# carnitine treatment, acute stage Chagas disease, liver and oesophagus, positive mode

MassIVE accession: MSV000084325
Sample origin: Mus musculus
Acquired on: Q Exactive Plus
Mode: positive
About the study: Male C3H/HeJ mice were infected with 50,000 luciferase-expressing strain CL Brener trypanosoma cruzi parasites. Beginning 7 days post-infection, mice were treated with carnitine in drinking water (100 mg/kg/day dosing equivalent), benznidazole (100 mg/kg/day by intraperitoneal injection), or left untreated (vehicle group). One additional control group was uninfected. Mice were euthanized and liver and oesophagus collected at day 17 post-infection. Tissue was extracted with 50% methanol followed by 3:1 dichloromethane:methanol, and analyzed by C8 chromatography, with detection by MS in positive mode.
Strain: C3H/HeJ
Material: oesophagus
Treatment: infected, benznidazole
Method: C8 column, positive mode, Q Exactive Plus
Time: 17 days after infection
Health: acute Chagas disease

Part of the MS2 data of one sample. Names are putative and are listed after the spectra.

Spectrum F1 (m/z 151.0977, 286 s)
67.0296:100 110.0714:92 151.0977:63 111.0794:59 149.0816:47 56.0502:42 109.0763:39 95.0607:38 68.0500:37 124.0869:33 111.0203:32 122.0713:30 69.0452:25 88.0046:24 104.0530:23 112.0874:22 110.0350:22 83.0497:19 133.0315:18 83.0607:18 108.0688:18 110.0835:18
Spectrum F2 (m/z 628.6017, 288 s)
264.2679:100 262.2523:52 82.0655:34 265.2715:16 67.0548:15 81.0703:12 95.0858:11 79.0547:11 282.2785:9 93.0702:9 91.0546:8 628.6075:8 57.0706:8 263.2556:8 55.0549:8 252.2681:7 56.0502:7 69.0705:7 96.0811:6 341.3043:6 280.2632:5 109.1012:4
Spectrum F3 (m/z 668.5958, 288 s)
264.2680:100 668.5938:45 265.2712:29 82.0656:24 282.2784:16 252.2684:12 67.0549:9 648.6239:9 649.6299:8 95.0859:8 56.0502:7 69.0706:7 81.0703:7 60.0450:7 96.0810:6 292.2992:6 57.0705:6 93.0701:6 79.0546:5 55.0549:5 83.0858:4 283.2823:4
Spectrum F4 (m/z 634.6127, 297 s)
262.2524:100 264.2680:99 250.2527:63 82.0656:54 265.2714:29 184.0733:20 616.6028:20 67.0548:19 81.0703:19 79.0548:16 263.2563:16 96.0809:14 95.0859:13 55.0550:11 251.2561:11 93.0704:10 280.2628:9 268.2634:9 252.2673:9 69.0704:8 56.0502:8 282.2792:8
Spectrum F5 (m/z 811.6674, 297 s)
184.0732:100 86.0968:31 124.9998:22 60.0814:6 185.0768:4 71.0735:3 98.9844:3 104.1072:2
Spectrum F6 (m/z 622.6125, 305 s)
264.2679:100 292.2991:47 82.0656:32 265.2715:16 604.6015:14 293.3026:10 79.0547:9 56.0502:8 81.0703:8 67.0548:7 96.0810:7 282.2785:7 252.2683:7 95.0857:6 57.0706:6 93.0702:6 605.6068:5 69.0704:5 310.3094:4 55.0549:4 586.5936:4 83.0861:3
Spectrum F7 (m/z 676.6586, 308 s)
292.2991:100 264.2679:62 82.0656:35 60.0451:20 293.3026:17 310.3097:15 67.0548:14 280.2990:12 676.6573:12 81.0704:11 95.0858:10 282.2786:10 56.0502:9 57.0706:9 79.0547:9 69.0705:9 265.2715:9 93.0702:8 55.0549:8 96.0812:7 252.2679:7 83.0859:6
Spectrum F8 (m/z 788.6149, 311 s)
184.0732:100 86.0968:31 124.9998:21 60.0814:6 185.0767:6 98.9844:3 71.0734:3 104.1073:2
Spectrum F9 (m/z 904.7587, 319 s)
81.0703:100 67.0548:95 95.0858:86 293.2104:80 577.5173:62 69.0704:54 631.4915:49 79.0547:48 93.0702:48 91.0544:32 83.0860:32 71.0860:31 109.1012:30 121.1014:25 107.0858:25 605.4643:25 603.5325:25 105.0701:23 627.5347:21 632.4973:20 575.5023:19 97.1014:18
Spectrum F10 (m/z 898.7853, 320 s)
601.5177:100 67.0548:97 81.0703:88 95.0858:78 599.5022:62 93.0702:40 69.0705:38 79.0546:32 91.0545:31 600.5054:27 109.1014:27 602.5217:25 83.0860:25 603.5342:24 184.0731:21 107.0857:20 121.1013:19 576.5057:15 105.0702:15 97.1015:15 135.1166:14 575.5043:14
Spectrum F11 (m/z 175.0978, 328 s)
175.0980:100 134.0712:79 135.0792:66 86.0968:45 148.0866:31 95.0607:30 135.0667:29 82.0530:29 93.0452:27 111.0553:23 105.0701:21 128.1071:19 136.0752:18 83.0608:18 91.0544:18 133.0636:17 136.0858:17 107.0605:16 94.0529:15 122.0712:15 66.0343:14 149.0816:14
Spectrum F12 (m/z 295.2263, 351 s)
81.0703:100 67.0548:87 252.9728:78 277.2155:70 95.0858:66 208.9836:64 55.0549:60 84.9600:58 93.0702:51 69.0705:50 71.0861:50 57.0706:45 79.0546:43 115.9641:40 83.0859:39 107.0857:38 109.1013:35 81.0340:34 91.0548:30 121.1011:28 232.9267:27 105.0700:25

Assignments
F1 (151.0977): The ion is C7H11N4+.
Assigned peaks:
  56.0502 C3H6N+
  67.0296 C3H3N2+
  68.0500 C4H6N+
  69.0452 C3H5N2+
  83.0607 C4H7N2+
  95.0607 C5H7N2+
  108.0688 C6H8N2+•
  109.0763 C6H9N2+
  110.0714 C5H8N3+
  112.0874 C5H10N3+
  122.0713 C6H8N3+
  124.0869 C6H10N3+
  151.0977 C7H11N4+ precursor
F2 (628.6017): Fragments are those of a ceramide. Mass fits Cer 42:3;O2, C42H79NO3, as [M+H-H2O]+. Only the total of carbons and double bonds is known.
Assigned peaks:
  55.0549 C4H7+
  56.0502 C3H6N+
  57.0706 C4H9+
  67.0548 C5H7+
  69.0705 C5H9+
  79.0547 C6H7+
  81.0703 C6H9+
  82.0655 C5H8N+
  91.0546 C7H7+
  93.0702 C7H9+
  95.0858 C7H11+
  96.0811 C6H10N+
  109.1012 C8H13+
  252.2681 C17H34N+
  262.2523 C18H32N+
  264.2679 C18H34N+
  280.2632 C18H34NO+
  282.2785 C18H36NO+
  628.6075 C42H78NO2+ precursor
F3 (668.5958): [M+Na]+ of Cer 42:3;O2, C42H79NO3. This ion alone may not settle the call.
Assigned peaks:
  55.0549 C4H7+
  56.0502 C3H6N+
  57.0705 C4H9+
  60.0450 C2H6NO+
  67.0549 C5H7+
  69.0706 C5H9+
  79.0546 C6H7+
  81.0703 C6H9+
  82.0656 C5H8N+
  83.0858 C6H11+
  93.0701 C7H9+
  95.0859 C7H11+
  96.0810 C6H10N+
  252.2684 C17H34N+
  264.2680 C18H34N+
  668.5938 C42H79NNaO3+ precursor
F4 (634.6127): Cer 41:2;O2, C41H79NO3, [M+H]+; ceramide by its class-specific fragments.
Assigned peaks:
  55.0550 C4H7+
  56.0502 C3H6N+
  67.0548 C5H7+
  69.0704 C5H9+
  79.0548 C6H7+
  81.0703 C6H9+
  82.0656 C5H8N+
  93.0704 C7H9+
  95.0859 C7H11+
  96.0809 C6H10N+
  250.2527 C17H32N+
  262.2524 C18H32N+
  264.2680 C18H34N+
  268.2634 C17H34NO+
  280.2628 C18H34NO+
  282.2792 C18H36NO+
  616.6028 C41H78NO2+
F5 (811.6674): Fragments are those of a sphingomyelin. Mass fits SM 42:3;O2, C47H91N2O6P, as [M+H]+. Sum composition; the individual chains are not resolved.
Assigned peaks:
  60.0814 C3H10N+
  86.0968 C5H12N+
  124.9998 C2H6O4P+
  184.0732 C5H15NO4P+
F6 (622.6125): Level 3: Cer 40:1;O2 | C40H79NO3 | [M+H]+. Sum composition; the individual chains are not resolved.
Assigned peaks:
  55.0549 C4H7+
  56.0502 C3H6N+
  57.0706 C4H9+
  67.0548 C5H7+
  69.0704 C5H9+
  79.0547 C6H7+
  81.0703 C6H9+
  82.0656 C5H8N+
  93.0702 C7H9+
  95.0857 C7H11+
  96.0810 C6H10N+
  252.2683 C17H34N+
  282.2785 C18H36NO+
  604.6015 C40H78NO2+
F7 (676.6586): Level 3: Cer 44:2;O2 | C44H85NO3 | [M+H]+.
Assigned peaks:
  55.0549 C4H7+
  56.0502 C3H6N+
  57.0706 C4H9+
  60.0451 C2H6NO+
  67.0548 C5H7+
  69.0705 C5H9+
  79.0547 C6H7+
  81.0704 C6H9+
  82.0656 C5H8N+
  83.0859 C6H11+
  93.0702 C7H9+
  95.0858 C7H11+
  96.0812 C6H10N+
  264.2679 C18H34N+
  282.2786 C18H36NO+
  676.6573 C44H86NO3+ precursor
F8 (788.6149): Level 3: PC 36:1 | C44H86NO8P | [M+H]+. Sum composition; the individual chains are not resolved.
Assigned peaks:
  60.0814 C3H10N+
  86.0968 C5H12N+
  124.9998 C2H6O4P+
  184.0732 C5H15NO4P+
F9 (904.7587): The ion is C55H102NO8+.
Assigned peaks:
  67.0548 C5H7+
  69.0704 C5H9+
  71.0860 C5H11+
  79.0547 C6H7+
  81.0703 C6H9+
  83.0860 C6H11+
  91.0544 C7H7+
  93.0702 C7H9+
  95.0858 C7H11+
  97.1014 C7H13+
  105.0701 C8H9+
  107.0858 C8H11+
  109.1012 C8H13+
  121.1014 C9H13+
  575.5023 C37H67O4+
  605.4643 C36H63NO6+•
  627.5347 C41H71O4+
F10 (898.7853): [M+NH4]+ of TG 54:5, C57H100O6 (rule-based lipid annotation). Sum composition; the individual chains are not resolved.
Assigned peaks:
  67.0548 C5H7+
  69.0705 C5H9+
  79.0546 C6H7+
  81.0703 C6H9+
  83.0860 C6H11+
  91.0545 C7H7+
  93.0702 C7H9+
  95.0858 C7H11+
  97.1015 C7H13+
  105.0702 C8H9+
  107.0857 C8H11+
  109.1014 C8H13+
  121.1013 C9H13+
  135.1166 C10H15+
  575.5043 C37H67O4+
  599.5022 C39H67O4+
  601.5177 C39H69O4+
  603.5342 C39H71O4+
F11 (175.0978): The ion is C9H11N4+. Confidence 0.99.
Assigned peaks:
  66.0343 C4H4N+
  83.0608 C4H7N2+
  91.0544 C7H7+
  93.0452 C5H5N2+
  94.0529 C5H6N2+•
  95.0607 C5H7N2+
  107.0605 C6H7N2+
  122.0712 C6H8N3+
  133.0636 C7H7N3+•
  134.0712 C7H8N3+
  135.0667 C6H7N4+
  135.0792 C7H9N3+•
  136.0752 C6H8N4+•
  148.0866 C8H10N3+
  149.0816 C7H9N4+
  175.0980 C9H11N4+ precursor
F12 (295.2263): The ion is C18H31O3+.
Assigned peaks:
  55.0549 C4H7+
  57.0706 C4H9+
  67.0548 C5H7+
  69.0705 C5H9+
  71.0861 C5H11+
  79.0546 C6H7+
  81.0340 C5H5O+
  81.0703 C6H9+
  83.0859 C6H11+
  91.0548 C7H7+
  93.0702 C7H9+
  95.0858 C7H11+
  105.0700 C8H9+
  107.0857 C8H11+
  109.1013 C8H13+
  121.1011 C9H13+
